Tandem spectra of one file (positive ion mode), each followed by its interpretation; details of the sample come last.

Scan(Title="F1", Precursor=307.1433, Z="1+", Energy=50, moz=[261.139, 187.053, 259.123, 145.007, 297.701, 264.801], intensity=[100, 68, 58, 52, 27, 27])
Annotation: Unknown. RT = 487 s

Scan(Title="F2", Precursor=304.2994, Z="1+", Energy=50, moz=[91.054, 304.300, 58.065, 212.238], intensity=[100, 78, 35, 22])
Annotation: The ion is C21H38N+. Likely class: Benzene and substituted derivatives. RT = 488 s.
Peaks:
- m/z 58.065 C3H8N+
- m/z 91.054 C7H7+
- m/z 212.238 C14H30N+
- m/z 304.300 C21H38N+ (precursor)

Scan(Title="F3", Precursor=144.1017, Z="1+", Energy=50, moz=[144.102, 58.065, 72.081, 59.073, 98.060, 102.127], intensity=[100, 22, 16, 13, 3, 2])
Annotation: The ion is C7H14NO2+. RT = 488 s.
Peaks:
- m/z 58.065 C3H8N+
- m/z 72.081 C4H10N+
- m/z 98.060 C5H8NO+
- m/z 144.102 C7H14NO2+ (precursor)

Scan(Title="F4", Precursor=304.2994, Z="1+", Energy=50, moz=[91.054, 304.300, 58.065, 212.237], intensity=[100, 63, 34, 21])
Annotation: The ion is C21H38N+. Likely class: Benzene and substituted derivatives. RT = 493 s.
Peaks:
- m/z 58.065 C3H8N+
- m/z 91.054 C7H7+
- m/z 212.237 C14H30N+
- m/z 304.300 C21H38N+ (precursor)

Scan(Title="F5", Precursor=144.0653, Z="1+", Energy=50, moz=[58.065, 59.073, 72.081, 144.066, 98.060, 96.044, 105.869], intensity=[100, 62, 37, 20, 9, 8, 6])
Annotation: The ion is C6H10NO3+. RT = 486 s.
Peaks:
- m/z 58.065 C3H8N+
- m/z 72.081 C4H10N+
- m/z 96.044 C5H6NO+
- m/z 98.060 C5H8NO+
- m/z 144.066 C6H10NO3+ (precursor)

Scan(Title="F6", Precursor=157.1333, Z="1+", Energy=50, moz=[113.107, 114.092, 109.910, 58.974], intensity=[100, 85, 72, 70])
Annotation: The ion is C8H17N2O+. RT = 490 s.
Peaks:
- m/z 113.107 C6H13N2+
- m/z 114.092 C6H12NO+

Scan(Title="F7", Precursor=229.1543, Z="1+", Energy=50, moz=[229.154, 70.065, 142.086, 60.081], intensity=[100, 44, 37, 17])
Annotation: The ion is C11H21N2O3+. Likely class: Carboxylic acids and derivatives. RT = 492 s.
Peaks:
- m/z 60.081 C3H10N+
- m/z 70.065 C4H8N+
- m/z 142.086 C7H12NO2+
- m/z 229.154 C11H21N2O3+ (precursor)
Ranked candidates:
- Tmap, CC(C(=O)N1CCCC1C(=O)[O-])[N+](C)(C)C as [M]+: 0.10
- C[N+](C)(C)CCC(=O)N1CCCC1C(=O)O as [M]+ (in silico): 0.03
- other: 0.87

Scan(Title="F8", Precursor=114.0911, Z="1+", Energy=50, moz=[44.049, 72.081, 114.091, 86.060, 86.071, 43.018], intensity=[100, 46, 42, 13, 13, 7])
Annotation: The ion is C6H12NO+. RT = 488 s.
Peaks:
- m/z 43.018 C2H3O+
- m/z 44.049 C2H6N+
- m/z 72.081 C4H10N+
- m/z 86.060 C4H8NO+
- m/z 114.091 C6H12NO+ (precursor)

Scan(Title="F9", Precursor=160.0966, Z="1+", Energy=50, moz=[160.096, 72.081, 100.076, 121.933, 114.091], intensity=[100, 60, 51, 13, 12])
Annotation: Likely formula C7H13NO3 ([M+H]+, ion C7H14NO3+). RT = 491 s.
Peaks:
- m/z 72.081 C4H10N+
- m/z 100.076 C5H10NO+
- m/z 114.091 C6H12NO+
- m/z 160.096 C7H14NO3+ (precursor)

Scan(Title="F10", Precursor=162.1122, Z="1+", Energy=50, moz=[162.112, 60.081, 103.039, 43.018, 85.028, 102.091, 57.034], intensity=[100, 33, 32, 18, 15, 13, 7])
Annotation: The ion is C7H16NO3+. Likely class: Organonitrogen compounds. RT = 491 s.
Peaks:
- m/z 43.018 C2H3O+
- m/z 57.034 C3H5O+
- m/z 60.081 C3H10N+
- m/z 85.028 C4H5O2+
- m/z 102.091 C5H12NO+
- m/z 103.039 C4H7O3+
- m/z 162.112 C7H16NO3+ (precursor)

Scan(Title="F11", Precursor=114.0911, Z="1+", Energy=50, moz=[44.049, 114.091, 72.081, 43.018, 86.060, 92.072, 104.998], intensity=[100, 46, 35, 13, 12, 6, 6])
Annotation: The ion is C6H12NO+. RT = 493 s.
Peaks:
- m/z 43.018 C2H3O+
- m/z 44.049 C2H6N+
- m/z 72.081 C4H10N+
- m/z 86.060 C4H8NO+
- m/z 114.091 C6H12NO+ (precursor)

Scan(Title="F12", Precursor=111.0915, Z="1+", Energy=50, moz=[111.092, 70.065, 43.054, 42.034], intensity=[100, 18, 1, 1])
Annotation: The ion is C6H11N2+. RT = 489 s.
Peaks:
- m/z 42.034 C2H4N+
- m/z 43.054 C3H7+
- m/z 70.065 C4H8N+
- m/z 111.092 C6H11N2+ (precursor)

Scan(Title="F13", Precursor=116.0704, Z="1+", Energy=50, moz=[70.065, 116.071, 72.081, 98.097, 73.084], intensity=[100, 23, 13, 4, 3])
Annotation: [M+H]+ of C5H9NO2: Proline, O=C(O)C1CCCN1. Likely class: Carboxylic acids and derivatives. RT = 491 s.
Peaks:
- m/z 70.065 C4H8N+ pyrrolinium (proline/pyrrolidine immonium)
- m/z 72.081 C4H10N+
- m/z 116.071 C5H10NO2+ (precursor)
Ranked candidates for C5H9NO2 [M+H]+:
- Proline, O=C(O)C1CCCN1: 0.96
- other: 0.04

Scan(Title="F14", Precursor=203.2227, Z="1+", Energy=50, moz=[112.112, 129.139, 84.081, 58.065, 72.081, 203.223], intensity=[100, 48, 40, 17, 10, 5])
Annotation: [M+H]+ of Spermine (C10H26N4); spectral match. NCCCNCCCCNCCCN. Class: Organonitrogen compounds. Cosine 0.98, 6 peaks. RT = 487 s.
Peaks:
- m/z 58.065 C3H8N+
- m/z 72.081 C4H10N+
- m/z 84.081 C5H10N+
- m/z 129.139 C7H17N2+ (*CCCCNCCCN)
- m/z 203.223 C10H27N4+ (precursor)

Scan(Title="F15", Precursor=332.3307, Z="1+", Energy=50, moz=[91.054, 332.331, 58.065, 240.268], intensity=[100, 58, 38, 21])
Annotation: [M]+ of C23H42N: Benzyl-dimethyl-tetradecylammonium, CCCCCCCCCCCCCC[N+](C)(C)Cc1ccccc1, or an isomer much like it. Likely class: Benzene and substituted derivatives. RT = 492 s.
Peaks:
- m/z 58.065 C3H8N+
- m/z 91.054 C7H7+
- m/z 240.268 C16H34N+
- m/z 332.331 C23H42N+ (precursor)
Ranked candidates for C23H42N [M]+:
- Benzyl-dimethyl-tetradecylammonium, CCCCCCCCCCCCCC[N+](C)(C)Cc1ccccc1: 0.97
- other: 0.03

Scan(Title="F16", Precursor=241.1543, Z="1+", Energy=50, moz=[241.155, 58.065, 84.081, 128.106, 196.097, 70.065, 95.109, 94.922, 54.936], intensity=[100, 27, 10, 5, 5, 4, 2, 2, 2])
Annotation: The ion is C12H21N2O3+. Likely class: Carboxylic acids and derivatives. RT = 489 s.
Peaks:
- m/z 58.065 C3H8N+
- m/z 70.065 C4H8N+
- m/z 84.081 C5H10N+
- m/z 128.106 C7H14NO+
- m/z 196.097 C10H14NO3+
- m/z 241.155 C12H21N2O3+ (precursor)
Ranked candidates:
- N,N-dimethyl-prolyl-proline, C[N+]1(C)CCCC1C(=O)N1CCCC1C(=O)O as [M]+: 0.30
- CN(C)CCC=CC(=O)N1CCCC1C(=O)O as [M+H]+ (in silico): 0.03
- other: 0.67

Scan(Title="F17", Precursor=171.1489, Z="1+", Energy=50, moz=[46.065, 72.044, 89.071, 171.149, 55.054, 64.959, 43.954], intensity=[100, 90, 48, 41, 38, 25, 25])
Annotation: [M+H]+ of C9H18N2O: 3-Cyclohexyl-1,1-dimethylurea, CN(C)C(=O)NC1CCCCC1. Likely class: Organic carbonic acids and derivatives. RT = 486 s.
Peaks:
- m/z 46.065 C2H8N+
- m/z 55.054 C4H7+
- m/z 72.044 C3H6NO+
- m/z 89.071 C3H9N2O+
- m/z 171.149 C9H19N2O+ (precursor)
Ranked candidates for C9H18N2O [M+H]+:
- 3-Cyclohexyl-1,1-dimethylurea, CN(C)C(=O)NC1CCCCC1: 0.90
- other: 0.10

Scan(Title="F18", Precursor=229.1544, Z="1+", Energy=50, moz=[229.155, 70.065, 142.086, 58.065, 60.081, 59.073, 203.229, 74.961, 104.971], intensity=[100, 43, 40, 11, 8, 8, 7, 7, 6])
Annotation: The ion is C11H21N2O3+. Likely class: Carboxylic acids and derivatives. RT = 487 s.
Peaks:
- m/z 58.065 C3H8N+
- m/z 60.081 C3H10N+
- m/z 70.065 C4H8N+
- m/z 142.086 C7H12NO2+
- m/z 229.155 C11H21N2O3+ (precursor)
Ranked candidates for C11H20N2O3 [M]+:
- Tmap, CC(C(=O)N1CCCC1C(=O)[O-])[N+](C)(C)C: 0.30
- other: 0.70

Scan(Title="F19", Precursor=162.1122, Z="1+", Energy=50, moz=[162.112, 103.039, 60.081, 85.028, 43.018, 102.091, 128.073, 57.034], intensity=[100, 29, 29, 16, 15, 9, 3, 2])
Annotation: The ion is C7H16NO3+. Likely class: Organonitrogen compounds. RT = 486 s.
Peaks:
- m/z 43.018 C2H3O+
- m/z 57.034 C3H5O+
- m/z 60.081 C3H10N+
- m/z 85.028 C4H5O2+
- m/z 102.091 C5H12NO+
- m/z 103.039 C4H7O3+
- m/z 162.112 C7H16NO3+ (precursor)

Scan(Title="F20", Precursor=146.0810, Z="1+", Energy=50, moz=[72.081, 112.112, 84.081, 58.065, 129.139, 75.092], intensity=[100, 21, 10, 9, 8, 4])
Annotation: Likely formula C6H11NO3 ([M+H]+, ion C6H12NO3+). Likely class: Carboxylic acids and derivatives. RT = 488 s.
Peaks:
- m/z 58.065 C3H8N+
- m/z 72.081 C4H10N+
- m/z 84.081 C5H10N+

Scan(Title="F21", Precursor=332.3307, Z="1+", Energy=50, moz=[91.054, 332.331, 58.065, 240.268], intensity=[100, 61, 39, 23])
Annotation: The ion is C23H42N+. Likely class: Benzene and substituted derivatives. RT = 487 s.
Peaks:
- m/z 58.065 C3H8N+
- m/z 91.054 C7H7+
- m/z 240.268 C16H34N+
- m/z 332.331 C23H42N+ (precursor)

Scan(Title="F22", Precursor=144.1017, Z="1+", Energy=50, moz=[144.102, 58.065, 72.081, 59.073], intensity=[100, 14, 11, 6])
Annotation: The ion is C7H14NO2+. RT = 493 s.
Peaks:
- m/z 58.065 C3H8N+
- m/z 72.081 C4H10N+
- m/z 144.102 C7H14NO2+ (precursor)
Ranked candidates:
- trimethyl-(2-oxooxolan-3-yl)azanium, C[N+](C)(C)C1CCOC1=O as [M]+: 0.10
- homoserine betaine, C[N+](C)(C)C(CCO)C(=O)[O-] as [M+H-H2O]+: 0.10
- (2-ethenoxy-2-oxoethyl)-trimethylazanium, C=COC(=O)C[N+](C)(C)C as [M]+: 0.06
- other: 0.74

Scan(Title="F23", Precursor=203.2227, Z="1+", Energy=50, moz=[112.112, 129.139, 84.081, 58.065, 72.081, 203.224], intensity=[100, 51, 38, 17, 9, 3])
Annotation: C10H26N4, seen as [M+H]+. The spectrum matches Spermine, NCCCNCCCCNCCCN (MSI level 2). Stereochemistry is not determined. Compound class: Organic nitrogen compounds / Organonitrogen compounds. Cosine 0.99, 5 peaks. RT = 492 s.
Peaks:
- m/z 58.065 C3H8N+
- m/z 72.081 C4H10N+
- m/z 84.081 C5H10N+
- m/z 129.139 C7H17N2+ (*CCCCNCCCN)
- m/z 203.224 C10H27N4+ (precursor)

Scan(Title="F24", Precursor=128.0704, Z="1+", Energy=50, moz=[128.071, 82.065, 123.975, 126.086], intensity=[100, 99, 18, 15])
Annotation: The ion is C6H10NO2+. Likely class: Carboxylic acids and derivatives. RT = 492 s.
Peaks:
- m/z 82.065 C5H8N+
- m/z 128.071 C6H10NO2+ (precursor)
Ranked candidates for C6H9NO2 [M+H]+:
- 4-Methylene-proline, C=C1CNC(C(=O)O)C1: 0.08
- 2,3,4,5-tetrahydropyridine-2-carboxylic acid, O=C(O)C1CCCC=N1: 0.04
- other: 0.88

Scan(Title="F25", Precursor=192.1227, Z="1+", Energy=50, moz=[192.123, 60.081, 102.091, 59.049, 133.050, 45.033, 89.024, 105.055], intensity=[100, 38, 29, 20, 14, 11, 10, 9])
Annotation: The ion is C8H18NO4+. RT = 489 s.
Peaks:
- m/z 45.033 C2H5O+
- m/z 59.049 C3H7O+
- m/z 60.081 C3H10N+
- m/z 89.024 C3H5O3+
- m/z 102.091 C5H12NO+
- m/z 105.055 C4H9O3+
- m/z 133.050 C5H9O4+
- m/z 192.123 C8H18NO4+ (precursor)

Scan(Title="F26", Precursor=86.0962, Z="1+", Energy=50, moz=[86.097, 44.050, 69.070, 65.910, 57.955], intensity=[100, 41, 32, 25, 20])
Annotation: The ion is C5H12N+. Possibly formed in the source. RT = 488 s.
Peaks:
- m/z 44.050 C2H6N+
- m/z 69.070 C5H9+
- m/z 86.097 C5H12N+ (precursor)

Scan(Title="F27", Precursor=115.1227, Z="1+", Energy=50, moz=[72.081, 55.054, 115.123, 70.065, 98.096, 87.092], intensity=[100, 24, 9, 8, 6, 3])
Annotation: Likely formula C6H14N2 ([M+H]+, ion C6H15N2+). RT = 488 s.
Peaks:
- m/z 55.054 C4H7+
- m/z 70.065 C4H8N+
- m/z 72.081 C4H10N+
- m/z 98.096 C6H12N+
- m/z 115.123 C6H15N2+ (precursor)
Ranked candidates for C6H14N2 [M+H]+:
- 2,4,5-trimethylimidazolidine, CC1NC(C)C(C)N1: 0.05
- 2-methyl-1,3-diazepane, CC1NCCCCN1: 0.04
- N'-ethenylbutane-1,4-diamine, C=CNCCCCN: 0.04
- 2-(aziridin-1-yl)-2-methylpropan-1-amine, CC(C)(CN)N1CC1: 0.03
- other: 0.84

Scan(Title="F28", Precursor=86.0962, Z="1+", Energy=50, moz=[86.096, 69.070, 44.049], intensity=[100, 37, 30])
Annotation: The ion is C5H12N+. Possibly formed in the source. RT = 493 s.
Peaks:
- m/z 44.049 C2H6N+
- m/z 69.070 C5H9+
- m/z 86.096 C5H12N+ (precursor)

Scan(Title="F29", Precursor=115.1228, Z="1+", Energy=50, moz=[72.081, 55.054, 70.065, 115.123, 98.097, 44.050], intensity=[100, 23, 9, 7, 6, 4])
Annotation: Likely formula C6H14N2 ([M+H]+, ion C6H15N2+). RT = 493 s.
Peaks:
- m/z 55.054 C4H7+
- m/z 70.065 C4H8N+
- m/z 72.081 C4H10N+
- m/z 98.097 C6H12N+
- m/z 115.123 C6H15N2+ (precursor)
Ranked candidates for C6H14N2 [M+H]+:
- 2,4,5-trimethylimidazolidine, CC1NC(C)C(C)N1: 0.05
- 2-methyl-1,3-diazepane, CC1NCCCCN1: 0.04
- N'-ethenylbutane-1,4-diamine, C=CNCCCCN: 0.04
- 2-(aziridin-1-yl)-2-methylpropan-1-amine, CC(C)(CN)N1CC1: 0.03
- other: 0.84

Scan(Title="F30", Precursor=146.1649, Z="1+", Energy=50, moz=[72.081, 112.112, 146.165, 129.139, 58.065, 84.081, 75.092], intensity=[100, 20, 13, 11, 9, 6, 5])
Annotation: C7H19N3, seen as [M+H]+. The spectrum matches spermidine, NCCCCNCCCN (MSI level 2). Class: Organic nitrogen compounds / Organonitrogen compounds. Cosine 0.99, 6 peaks. RT = 489 s.
Peaks:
- m/z 58.065 C3H8N+
- m/z 72.081 C4H10N+ (*CCCCN)
- m/z 75.092 C3H11N2+
- m/z 129.139 C7H17N2+
- m/z 146.165 C7H20N3+ (precursor)

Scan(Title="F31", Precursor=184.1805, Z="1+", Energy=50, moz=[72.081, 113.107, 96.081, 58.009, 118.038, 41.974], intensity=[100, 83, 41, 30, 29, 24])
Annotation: The ion is C10H22N3+. RT = 488 s.
Peaks:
- m/z 72.081 C4H10N+
- m/z 96.081 C6H10N+
- m/z 113.107 C6H13N2+

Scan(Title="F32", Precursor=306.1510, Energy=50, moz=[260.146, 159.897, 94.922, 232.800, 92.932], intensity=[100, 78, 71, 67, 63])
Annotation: No annotation. RT = 490 s

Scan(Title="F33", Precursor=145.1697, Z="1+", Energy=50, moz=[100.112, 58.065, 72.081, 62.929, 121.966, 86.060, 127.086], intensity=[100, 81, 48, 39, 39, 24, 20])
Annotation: Likely formula C8H20N2 ([M+H]+, ion C8H21N2+). Likely class: Organonitrogen compounds. RT = 491 s.
Peaks:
- m/z 58.065 C3H8N+
- m/z 72.081 C4H10N+
- m/z 100.112 C6H14N+
Ranked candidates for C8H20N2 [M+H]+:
- 1-N,1-N,3-N,3-N-tetramethylbutane-1,3-diamine, CC(CCN(C)C)N(C)C: 0.12
- 1-N,3-N-diethylbutane-1,3-diamine, CCNCCC(C)NCC: 0.03
- other: 0.85

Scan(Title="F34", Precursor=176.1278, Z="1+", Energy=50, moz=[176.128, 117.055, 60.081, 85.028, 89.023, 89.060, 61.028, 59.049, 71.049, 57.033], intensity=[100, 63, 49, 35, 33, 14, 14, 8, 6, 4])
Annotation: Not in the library, but it fragments like Carnitine (C[N+](C)(C)CC(O)CC(=O)[O-]) offset by +14.0157 = +CH2. (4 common, 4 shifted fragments) Likely C8H17NO3, observed as [M+H]+. The formula is firmer than the structure. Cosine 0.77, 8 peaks. RT = 490 s.
Peaks:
- m/z 57.033 C3H5O+
- m/z 60.081 C3H10N+
- m/z 61.028 C2H5O2+
- m/z 71.049 C4H7O+
- m/z 85.028 C4H5O2+
- m/z 117.055 C5H9O3+
- m/z 176.128 C8H18NO3+ (precursor)

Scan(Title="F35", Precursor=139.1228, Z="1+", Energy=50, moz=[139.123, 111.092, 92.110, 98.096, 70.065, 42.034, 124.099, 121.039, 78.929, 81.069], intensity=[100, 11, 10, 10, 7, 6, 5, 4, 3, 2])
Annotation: The ion is C8H15N2+. RT = 491 s.
Peaks:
- m/z 42.034 C2H4N+
- m/z 70.065 C4H8N+
- m/z 81.069 C6H9+
- m/z 98.096 C6H12N+
- m/z 111.092 C6H11N2+
- m/z 139.123 C8H15N2+ (precursor)

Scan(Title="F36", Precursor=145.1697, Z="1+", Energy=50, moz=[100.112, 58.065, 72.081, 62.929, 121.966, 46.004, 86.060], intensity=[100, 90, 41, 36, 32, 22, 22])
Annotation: Likely formula C8H20N2 ([M+H]+, ion C8H21N2+). Likely class: Organonitrogen compounds. RT = 486 s.
Peaks:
- m/z 58.065 C3H8N+
- m/z 72.081 C4H10N+
- m/z 100.112 C6H14N+
Ranked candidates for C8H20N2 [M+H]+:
- 1-N,1-N,3-N,3-N-tetramethylbutane-1,3-diamine, CC(CCN(C)C)N(C)C: 0.12
- 1-N,3-N-diethylbutane-1,3-diamine, CCNCCC(C)NCC: 0.03
- other: 0.85

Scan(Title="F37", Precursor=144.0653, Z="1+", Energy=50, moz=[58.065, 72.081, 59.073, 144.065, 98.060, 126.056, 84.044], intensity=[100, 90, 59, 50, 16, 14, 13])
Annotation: The ion is C6H10NO3+. RT = 491 s.
Peaks:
- m/z 58.065 C3H8N+
- m/z 72.081 C4H10N+
- m/z 84.044 C4H6NO+
- m/z 98.060 C5H8NO+
- m/z 126.056 C6H8NO2+
- m/z 144.065 C6H10NO3+ (precursor)

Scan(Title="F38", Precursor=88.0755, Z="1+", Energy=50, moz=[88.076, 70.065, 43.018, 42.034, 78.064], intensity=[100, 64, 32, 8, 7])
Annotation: Likely formula C4H9NO ([M+H]+, ion C4H10NO+). RT = 490 s.
Peaks:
- m/z 42.034 C2H4N+
- m/z 43.018 C2H3O+
- m/z 70.065 C4H8N+
- m/z 88.076 C4H10NO+ (precursor)
Ranked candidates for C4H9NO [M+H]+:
- Dimethylacetamide, CC(=O)N(C)C: 0.10
- N-ethylacetamide, CCNC(C)=O: 0.06
- 2-(1-Aziridinyl)ethanol, OCCN1CC1: 0.04
- other: 0.80

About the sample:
Organism or sample type: Homo sapiens (uninfected)
Instrument: Thermo Orbitrap Exploris 240
Material: red blood cells
Treatment: vehicle (DMSO)
Health: uninfected
Time: 12 h
Run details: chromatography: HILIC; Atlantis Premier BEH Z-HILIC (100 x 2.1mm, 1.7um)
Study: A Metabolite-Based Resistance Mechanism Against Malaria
